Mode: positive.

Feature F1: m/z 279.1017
strong (>30%): 115.054 [C9H7+ (C9H8O3 lost)] 133.065 [C9H9O+ (C9H6O2 lost)] 215.086 [C17H11+ (CH2O2 + H2O lost)] 233.096 [C17H13O+ (CH2O2 lost)] 261.091 [C18H13O2+ (H2O lost)]
medium (5-30%): 105.070 [C8H9+ (C10H6O3 lost)] 123.080 131.049 [C9H7O+ (C9H8O2 lost)] 133.028 [C8H5O2+ (C10H10O lost)] 135.044 [C8H7O2+ (C10H8O lost)] 147.092 149.023 [C8H5O3+ (C10H10 lost)] 205.101 [C16H13+ (C2H2O3 lost)] 217.101 [C17H13+ (CH2O3 lost)] 218.073 234.149 243.080 [C18H11O+ (2 H2O lost)] 279.100 [C18H15O3+ precursor]
Identity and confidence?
Ion formula C18H15O3+; adduct and structure open. Estimated probability 1.00. Observed at 4.0 min.

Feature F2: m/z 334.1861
strong (>30%): 97.065 [C6H9O+] 101.060 [C5H9O2+] 109.065 [C7H9O+] 113.060 [C6H9O2+] 115.075 [C6H11O2+]
medium (5-30%): 79.054 [C6H7+] 81.070 [C6H9+] 95.085 [C7H11+] 99.044 [C5H7O2+] 111.044 [C6H7O2+] 111.081 [C7H11O+] 123.080 131.071 [C6H11O3+] 137.096 [C9H13O+ (C6H15NO6 lost)] 141.091 [C8H13O2+ (C7H15NO5 lost)] 149.060 [C9H9O2+ (C6H19NO5 lost)] 169.086 [C9H13O3+ (C6H15NO4 lost)] 171.102 [C9H15O3+ (C6H13NO4 lost)]
Identity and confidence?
Ion C15H28NO7+, likely [M+NH4]+ of C15H24O7; structure open. Estimated probability 0.93. Observed at 3.6 min.

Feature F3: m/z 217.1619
strong (>30%): 217.162 [C12H25OS+ precursor]
medium (5-30%): 77.006 [C2H5OS+ (C10H20 lost)] 83.086 [C6H11+ (C6H14OS lost)] 91.021 [C3H7OS+ (C9H18 lost)] 97.101 [C7H13+ (C5H12OS lost)] 111.117 [C8H15+ (C4H10OS lost)] 143.070
weak (<5%): 85.101 [C6H13+ (C6H12OS lost)] 95.086 [C7H11+ (C5H14OS lost)] 97.065 [C6H9O+ (C6H16S lost)] 105.033 123.080 143.086 147.083 157.101 161.081 171.117 199.112
Which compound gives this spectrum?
Ion C12H25OS+, likely [M+H]+ of C12H24OS; structure open. Estimated probability 0.94. Observed at 4.1 min.

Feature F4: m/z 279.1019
strong (>30%): 261.091 [C18H13O2+ (H2O lost)]
medium (5-30%): 215.086 [C17H11+ (CH2O2 + H2O lost)] 233.096 [C17H13O+ (CH2O2 lost)] 243.080 [C18H11O+ (2 H2O lost)]
weak (<5%): 123.080 131.049 133.029 133.065 135.044 147.092 149.023 205.102 217.101 219.081 [C16H11O+ (C2H4O2 lost)] 244.088 260.084 279.100 [C18H15O3+ precursor]
What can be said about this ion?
Ion formula C18H15O3+; adduct and structure open. Estimated probability 1.00. Observed at 4.0 min.

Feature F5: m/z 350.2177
strong (>30%): 93.070 [C7H9+] 135.117 [C10H15+] 153.127 [C10H17O+ (C6H15NO6 lost)] 213.149 [C12H21O3+ (C4H11NO4 lost)]
medium (5-30%): 79.054 [C6H7+] 81.070 [C6H9+] 83.086 [C6H11+] 90.055 91.054 [C7H7+] 95.085 [C7H11+] 97.065 [C6H9O+] 99.044 [C5H7O2+] 107.086 [C8H11+] 109.101 [C8H13+] 111.044 [C6H7O2+] 118.086 123.081
weak (<5%): 95.049 [C6H7O+]
Identity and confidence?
Ion C16H32NO7+, likely [M+NH4]+ of C16H28O7; structure open. Estimated probability 0.94. Observed at 3.6 min.

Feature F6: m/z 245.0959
strong (>30%): 202.078 [C16H10+•] 217.101 [C17H13+ (CO lost)] 245.096 [C18H13O+ precursor]
medium (5-30%): 215.086 [C17H11+ (CH2O lost)] 216.094
weak (<5%): 81.070 91.054 105.033 107.085 109.065 117.070 123.081 129.070 131.086 147.081 169.087 203.086 227.087
Which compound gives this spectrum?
Ion formula C18H13O+; adduct and structure open. Estimated probability 1.00. Observed at 3.5 min.

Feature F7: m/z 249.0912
strong (>30%): 234.068 [C16H10O2+•] 249.091 [C17H13O2+ precursor]
medium (5-30%): 131.049 [C9H7O+ (C8H6O lost)] 193.101 [C15H13+ (C2O2 lost)] 221.096 [C16H13O+ (CO lost)] 231.081 [C17H11O+ (H2O lost)]
weak (<5%): 103.054 [C8H7+ (C9H6O2 lost)] 105.034 115.054 117.070 123.081 129.070 178.077 203.086 [C16H11+ (CH2O2 lost)] 204.094 205.101 231.117 231.158
What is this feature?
Ion formula C17H13O2+; adduct and structure open. Estimated probability 1.00. Observed at 3.6 min.

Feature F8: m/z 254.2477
strong (>30%): 95.086 [C7H11+ (C9H21NO lost)] 254.248 [C16H32NO+ precursor]
medium (5-30%): 81.070 [C6H9+ (C10H23NO lost)] 83.086 [C6H11+ (C10H21NO lost)] 93.070 [C7H9+ (C9H23NO lost)] 107.086 [C8H11+ (C8H21NO lost)] 109.101 [C8H13+ (C8H19NO lost)] 121.101 [C9H13+ (C7H19NO lost)] 123.117 [C9H15+ (C7H17NO lost)] 135.117 [C10H15+ (C6H17NO lost)] 149.133 191.180 [C14H23+ (C2H9NO lost)] 195.138
weak (<5%): 97.101 [C7H13+ (C9H19NO lost)] 151.148 [C11H19+ (C5H13NO lost)] 201.128 219.138 236.165
What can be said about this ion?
Ion formula C16H32NO+; adduct and structure open. Estimated probability 0.99. Observed at 3.5 min.
Possible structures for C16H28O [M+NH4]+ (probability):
3-methoxy-3,7,11-trimethyldodeca-1,6,10-triene, C=CC(C)(CCC=C(C)CCC=C(C)C)OC 0.19
1-methoxy-3,7,11-trimethyldodeca-2,6,10-triene, COCC=C(C)CCC=C(C)CCC=C(C)C 0.05
other 0.76

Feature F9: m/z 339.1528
strong (>30%): 233.111 [C13H17N2S+ (C7H6O lost)] 339.153 [C20H23N2OS+ precursor]
medium (5-30%): 107.049 [C7H7O+] 151.033 [C7H7N2S+ (C13H16O lost)]
What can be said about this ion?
Ion C20H23N2OS+, likely [M+H]+ of C20H22N2OS; structure open. Estimated probability 0.99. Observed at 4.0 min.

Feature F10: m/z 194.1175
strong (>30%): 135.044 [C8H7O2+ (C3H9N lost)] 194.118 [C11H16NO2+ precursor]
medium (5-30%): 112.076 [C6H10NO+ (C5H6O lost)]
weak (<5%): 83.086 107.049 [C7H7O+ (C4H9NO lost)] 176.115
Best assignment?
Ion C11H16NO2+, likely [M+H]+ of C11H15NO2; structure open. Estimated probability 0.95. Observed at 3.8 min.
Possible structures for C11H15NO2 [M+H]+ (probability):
1,3-Benzodioxolylbutanamine, CCC(N)Cc1ccc2c(c1)OCO2 0.08
2-phenyl-2-(propan-2-ylamino)acetic acid, CC(C)NC(C(=O)O)c1ccccc1 0.04
other 0.88

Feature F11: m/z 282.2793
strong (>30%): 282.279 [C18H36NO+ precursor]
medium (5-30%): 81.070 [C6H9+] 95.086 [C7H11+ (C11H25NO lost)] 109.101 [C8H13+ (C10H23NO lost)]
weak (<5%): 79.054 [C6H7+] 83.086 [C6H11+ (C12H25NO lost)] 93.070 [C7H9+ (C11H27NO lost)] 97.101 [C7H13+ (C11H23NO lost)] 107.086 [C8H11+ (C10H25NO lost)] 121.101 [C9H13+ (C9H23NO lost)] 123.117 [C9H15+ (C9H21NO lost)] 135.117 [C10H15+ (C8H21NO lost)] 149.133 [C11H17+ (C7H19NO lost)] 151.148 [C11H19+ (C7H17NO lost)] 182.118 183.121 191.179 247.075
Identity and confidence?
Ion formula C18H36NO+; adduct and structure open. Estimated probability 1.00. Observed at 3.7 min.

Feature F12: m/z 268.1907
strong (>30%): 100.112 [C6H14N+ (C9H12O3 lost)] 151.075 [C9H11O2+ (C6H15NO lost)] 250.180 [C15H24NO2+ (H2O lost)] 268.191 [C15H26NO3+ precursor]
medium (5-30%): 81.070 [C6H9+ (C9H17NO3 lost)] 83.086 [C6H11+ (C9H15NO3 lost)] 105.070 [C8H9+ (C7H17NO3 lost)] 123.080 133.065 [C9H9O+ (C6H17NO2 lost)] 140.107 [C8H14NO+ (C7H12O2 lost)] 150.091 [C9H12NO+ (C6H14O2 lost)] 168.102 [C9H14NO2+ (C6H12O lost)] 222.185 [C14H24NO+ (CH2O2 lost)] 223.132 [C13H19O3+ (C2H7N lost)] 253.191
weak (<5%): 95.086 [C7H11+ (C8H15NO3 lost)] 107.086 [C8H11+ (C7H15NO3 lost)] 119.086 [C9H11+ (C6H15NO3 lost)]
What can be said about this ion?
Ion C15H26NO3+, likely [M+H]+ of C15H25NO3; structure open. Estimated probability 0.86. Observed at 3.4 min.

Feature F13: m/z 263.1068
strong (>30%): 133.028 [C8H5O2+ (C10H10 lost)] 245.096 [C18H13O+ (H2O lost)] 263.107 [C18H15O2+ precursor]
medium (5-30%): 88.022 91.054 [C7H7+ (C11H8O2 lost)] 115.054 [C9H7+ (C9H8O2 lost)] 117.070 [C9H9+ (C9H6O2 lost)] 131.049 [C9H7O+ (C9H8O lost)] 135.044 [C8H7O2+ (C10H8 lost)] 202.078 217.102 [C17H13+ (CH2O2 lost)] 227.085 [C18H11+ (2 H2O lost)] 245.132 248.084
weak (<5%): 147.044 [C9H7O2+ (C9H8 lost)] 221.096 [C16H13O+ (C2H2O lost)] 230.109 245.022
Identity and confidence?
Ion formula C18H15O2+; adduct and structure open. Estimated probability 1.00. Observed at 3.9 min.

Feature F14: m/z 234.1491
strong (>30%): 107.049 [C7H7O+ (C7H13NO lost)] 128.107 [C7H14NO+ (C7H6O lost)] 234.149 [C14H20NO2+ precursor]
medium (5-30%): 140.107 [C8H14NO+ (C6H6O lost)]
weak (<5%): 79.054 83.086 152.070 216.139
Best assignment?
Ion formula C14H20NO2+; adduct and structure open. Estimated probability 0.99. Observed at 4.0 min.

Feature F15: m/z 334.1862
strong (>30%): 97.065 [C6H9O+] 101.060 [C5H9O2+] 109.065 [C7H9O+] 113.060 [C6H9O2+] 115.075 [C6H11O2+] 123.081
medium (5-30%): 79.054 [C6H7+] 81.070 [C6H9+] 85.029 [C4H5O2+] 85.065 [C5H9O+] 93.070 [C7H9+] 95.086 [C7H11+] 99.044 [C5H7O2+] 111.081 [C7H11O+] 137.096 [C9H13O+ (C6H15NO6 lost)] 141.091 [C8H13O2+ (C7H15NO5 lost)] 149.059 [C9H9O2+ (C6H19NO5 lost)] 169.086 [C9H13O3+ (C6H15NO4 lost)]
Annotation?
Ion C15H28NO7+, likely [M+NH4]+ of C15H24O7; structure open. Estimated probability 0.91. Observed at 3.9 min.

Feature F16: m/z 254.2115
strong (>30%): 100.112 [C6H14N+ (C9H14O2 lost)] 109.101 [C8H13+ (C7H15NO2 lost)] 254.212 [C15H28NO2+ precursor]
medium (5-30%): 83.086 [C6H11+ (C9H17NO2 lost)] 107.049 [C7H7O+ (C8H21NO lost)] 119.085 [C9H11+ (C6H17NO2 lost)] 155.107 [C9H15O2+ (C6H13N lost)] 167.994 172.133 [C9H18NO2+ (C6H10 lost)] 173.118 219.138
weak (<5%): 87.044 [C4H7O2+ (C11H21N lost)] 95.085 [C7H11+ (C8H17NO2 lost)] 123.042 124.045 137.097 201.128 212.074
Annotation?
Ion formula C15H28NO2+; adduct and structure open. Estimated probability 0.99. Observed at 4.0 min.

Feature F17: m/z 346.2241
strong (>30%): 195.138 [C12H19O2+ (C6H9N5 lost)] 329.196 [C18H25N4O2+ (NH3 lost)]
medium (5-30%): 109.101 [C8H13+] 123.080 139.075 [C8H11O2+] 151.148 [C11H19+ (C7H9N5O2 lost)] 255.160 [C15H19N4+ (C3H9NO2 lost)] 311.186 [C18H23N4O+ (H2O + NH3 lost)]
weak (<5%): 95.086 [C7H11+] 97.065 [C6H9O+] 101.060 111.081 125.096 137.097 149.133 [C11H17+ (C7H11N5O2 lost)] 151.112 167.143 [C11H19O+ (C7H9N5O lost)] 193.159
What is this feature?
Formula only (level 4): C18H27N5O2, [M+H]+. Observed at 3.8 min.

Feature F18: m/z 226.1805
strong (>30%): 180.175 [C12H22N+ (CH2O2 lost)] 226.181 [C13H24NO2+ precursor]
medium (5-30%): 81.070 [C6H9+ (C7H15NO2 lost)] 83.049 [C5H7O+ (C8H17NO lost)] 83.086 [C6H11+ (C7H13NO2 lost)] 93.070 [C7H9+ (C6H15NO2 lost)] 95.086 [C7H11+ (C6H13NO2 lost)] 97.065 [C6H9O+ (C7H15NO lost)] 97.101 [C7H13+ (C6H11NO2 lost)] 100.076 [C5H10NO+ (C8H14O lost)] 107.085 [C8H11+ (C5H13NO2 lost)] 121.101 [C9H13+ (C4H11NO2 lost)] 163.148 [C12H19+ (CH5NO2 lost)] 167.993 173.133 [C13H17+ (2 H2O + NH3 lost)] 181.159 [C12H21O+ (CH3NO lost)] 208.025 208.170 [C13H22NO+ (H2O lost)]
Best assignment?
Ion formula C13H24NO2+; adduct and structure open. Estimated probability 1.00. Observed at 3.8 min.

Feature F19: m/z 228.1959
strong (>30%): 228.196 [C13H26NO2+ precursor]
medium (5-30%): 81.070 [C6H9+ (C7H17NO2 lost)] 95.086 [C7H11+ (C6H15NO2 lost)] 109.101 [C8H13+ (C5H13NO2 lost)] 163.940 175.148 [C13H19+ (2 H2O + NH3 lost)]
weak (<5%): 83.086 [C6H11+ (C7H15NO2 lost)] 85.065 [C5H9O+ (C8H17NO lost)] 119.085 [C9H11+ (C4H15NO2 lost)] 123.117 [C9H15+ (C4H11NO2 lost)] 133.101 [C10H13+ (C3H13NO2 lost)] 146.060 147.117 [C11H15+ (C2H11NO2 lost)] 165.128 [C11H17O+ (C2H9NO lost)] 181.951 186.956 193.158 [C13H21O+ (H2O + NH3 lost)] 200.201 [C12H26NO+ (CO lost)]
Which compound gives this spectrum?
Ion formula C13H26NO2+; adduct and structure open. Estimated probability 1.00. Observed at 4.0 min.

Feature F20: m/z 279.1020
strong (>30%): 261.091 [C18H13O2+ (H2O lost)]
medium (5-30%): 149.023 [C8H5O3+ (C10H10 lost)] 215.086 [C17H11+ (CH2O2 + H2O lost)] 233.096 [C17H13O+ (CH2O2 lost)] 243.081 [C18H11O+ (2 H2O lost)] 279.101 [C18H15O3+ precursor]
weak (<5%): 91.054 97.065 105.070 123.081 131.086 133.065 147.044 147.092 183.117 205.101 219.081 244.088
What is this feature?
Ion formula C18H15O3+; adduct and structure open. Estimated probability 1.00. Observed at 3.8 min.

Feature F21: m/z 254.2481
strong (>30%): 95.086 [C7H11+ (C9H21NO lost)] 254.248 [C16H32NO+ precursor]
medium (5-30%): 81.070 [C6H9+ (C10H23NO lost)] 83.086 [C6H11+ (C10H21NO lost)] 93.070 [C7H9+ (C9H23NO lost)] 107.086 [C8H11+ (C8H21NO lost)] 109.101 [C8H13+ (C8H19NO lost)] 121.101 [C9H13+ (C7H19NO lost)] 123.117 [C9H15+ (C7H17NO lost)] 135.117 [C10H15+ (C6H17NO lost)] 191.179 [C14H23+ (C2H9NO lost)]
weak (<5%): 79.054 [C6H7+ (C10H25NO lost)] 85.065 [C5H9O+ (C11H23N lost)] 97.101 [C7H13+ (C9H19NO lost)] 99.081 [C6H11O+ (C10H21N lost)] 149.133 151.148 [C11H19+ (C5H13NO lost)] 236.165
Identity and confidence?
Ion formula C16H32NO+; adduct and structure open. Estimated probability 0.99. Observed at 3.3 min.
Possible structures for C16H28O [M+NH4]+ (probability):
3-methoxy-3,7,11-trimethyldodeca-1,6,10-triene, C=CC(C)(CCC=C(C)CCC=C(C)C)OC 0.19
1-methoxy-3,7,11-trimethyldodeca-2,6,10-triene, COCC=C(C)CCC=C(C)CCC=C(C)C 0.05
other 0.76

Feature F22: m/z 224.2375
strong (>30%): 224.237 [C15H30N+ precursor]
medium (5-30%): 81.070 [C6H9+ (C9H21N lost)] 95.086 [C7H11+ (C8H19N lost)] 109.101 [C8H13+ (C7H17N lost)] 113.964 141.959 149.023 150.027 159.969
weak (<5%): 83.086 [C6H11+ (C9H19N lost)] 91.054 93.070 97.101 [C7H13+ (C8H17N lost)] 119.049 131.974 151.148
Best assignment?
Ion formula C15H30N+; adduct and structure open. Estimated probability 1.00. Observed at 3.9 min.

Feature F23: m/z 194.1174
strong (>30%): 135.044 [C8H7O2+ (C3H9N lost)] 194.118 [C11H16NO2+ precursor]
medium (5-30%): 112.076 [C6H10NO+ (C5H6O lost)]
weak (<5%): 83.086 107.049 [C7H7O+ (C4H9NO lost)] 112.039 138.055
What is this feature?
Ion C11H16NO2+, likely [M+H]+ of C11H15NO2; structure open. Estimated probability 0.95. Observed at 3.9 min.
Possible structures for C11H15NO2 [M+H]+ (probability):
1,3-Benzodioxolylbutanamine, CCC(N)Cc1ccc2c(c1)OCO2 0.08
2-phenyl-2-(propan-2-ylamino)acetic acid, CC(C)NC(C(=O)O)c1ccccc1 0.03
other 0.89

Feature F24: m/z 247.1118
strong (>30%): 115.054 [C9H7+ (C9H8O lost)] 117.070 [C9H9+ (C9H6O lost)] 229.101 [C18H13+ (H2O lost)]
medium (5-30%): 91.054 [C7H7+ (C11H8O lost)] 119.049 [C8H7O+ (C10H8 lost)] 124.087 131.049 [C9H7O+ (C9H8 lost)] 219.117 [C17H15+ (CO lost)] 247.111 [C18H15O+ precursor]
weak (<5%): 103.054 105.034 148.048 178.077 191.085 204.093 217.101 219.084 228.093
Which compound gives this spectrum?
Ion formula C18H15O+; adduct and structure open. Estimated probability 1.00. Observed at 3.9 min.

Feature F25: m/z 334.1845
strong (>30%): 97.065 [C6H9O+] 101.060 [C5H9O2+] 109.065 [C7H9O+] 113.060 [C6H9O2+] 115.075 [C6H11O2+] 123.081
medium (5-30%): 81.070 [C6H9+] 91.054 [C7H7+] 93.070 [C7H9+] 95.085 [C7H11+] 99.044 [C5H7O2+] 105.034 [C7H5O+] 111.081 [C7H11O+] 125.060 [C7H9O2+] 131.070 [C6H11O3+] 169.086 [C9H13O3+ (C6H15NO4 lost)] 187.096 [C9H15O4+ (C6H13NO3 lost)] 235.112
What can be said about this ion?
Ion C15H28NO7+, likely [M+NH4]+ of C15H24O7; structure open. Estimated probability 0.91. Observed at 3.7 min.

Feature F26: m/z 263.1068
strong (>30%): 248.083 [C17H12O2+•] 263.107 [C18H15O2+ precursor]
medium (5-30%): 131.049 [C9H7O+ (C9H8O lost)] 157.122 217.101 [C17H13+ (CH2O2 lost)] 230.109 235.112 [C17H15O+ (CO lost)] 245.096 [C18H13O+ (H2O lost)] 245.133
weak (<5%): 91.055 [C7H7+ (C11H8O2 lost)] 103.054 [C8H7+ (C10H8O2 lost)] 123.080 202.077 207.117 [C16H15+ (C2O2 lost)] 215.086 [C17H11+ (CH4O2 lost)] 220.088 221.097 [C16H13O+ (C2H2O lost)] 233.133
Annotation?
Ion formula C18H15O2+; adduct and structure open. Estimated probability 1.00. Observed at 4.0 min.

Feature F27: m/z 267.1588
strong (>30%): 109.065 [C7H9O+ (C8H14O3 lost)] 121.101 [C9H13+ (C6H10O4 lost)] 123.081 169.086 [C9H13O3+ (C6H10O lost)]
medium (5-30%): 81.070 [C6H9+ (C9H14O4 lost)] 85.065 [C5H9O+ (C10H14O3 lost)] 95.086 [C7H11+ (C8H12O4 lost)] 97.065 [C6H9O+ (C9H14O3 lost)] 109.101 [C8H13+ (C7H10O4 lost)] 113.059 [C6H9O2+ (C9H14O2 lost)] 119.085 [C9H11+ (C6H12O4 lost)] 145.101 [C11H13+ (C4H10O4 lost)] 161.133 [C12H17+ (C3H6O4 lost)] 163.112 [C11H15O+ (C4H8O3 lost)] 185.133 [C14H17+ (CH6O4 lost)] 203.143 [C14H19O+ (CH2O2 + H2O lost)] 209.117 [C12H17O3+ (C3H6O lost)] 267.161 [C15H23O4+ precursor]
Best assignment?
Ion formula C15H23O4+; adduct and structure open. Estimated probability 1.00. Observed at 3.5 min.

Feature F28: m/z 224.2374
strong (>30%): 95.086 [C7H11+ (C8H19N lost)] 224.237 [C15H30N+ precursor]
medium (5-30%): 81.070 [C6H9+ (C9H21N lost)] 109.101 [C8H13+ (C7H17N lost)]
weak (<5%): 79.055 83.086 [C6H11+ (C9H19N lost)] 93.070 97.101 [C7H13+ (C8H17N lost)] 113.964 131.975 141.959 150.027 151.148 [C11H19+ (C4H11N lost)] 159.969
Which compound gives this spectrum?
Ion formula C15H30N+; adduct and structure open. Estimated probability 1.00. Observed at 4.1 min.

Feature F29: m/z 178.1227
strong (>30%): 147.081 [C10H11O+ (CH5N lost)] 178.123 [C11H16NO+ precursor]
medium (5-30%): 79.054 [C6H7+ (C5H9NO lost)] 119.049 [C8H7O+ (C3H9N lost)]
weak (<5%): 91.054 [C7H7+ (C4H9NO lost)] 121.101 [C9H13+ (C2H3NO lost)]
What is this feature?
Ion formula C11H16NO+; adduct and structure open. Estimated probability 1.00. Observed at 3.7 min.

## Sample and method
Organism: Marinobacter
Mass spectrometer: Q Exactive
Preparation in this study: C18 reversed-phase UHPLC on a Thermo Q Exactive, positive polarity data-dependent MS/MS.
Sample: treatment: iron 3 mM
Title: Bacterial inhibitory zone exp 20190118
Accession: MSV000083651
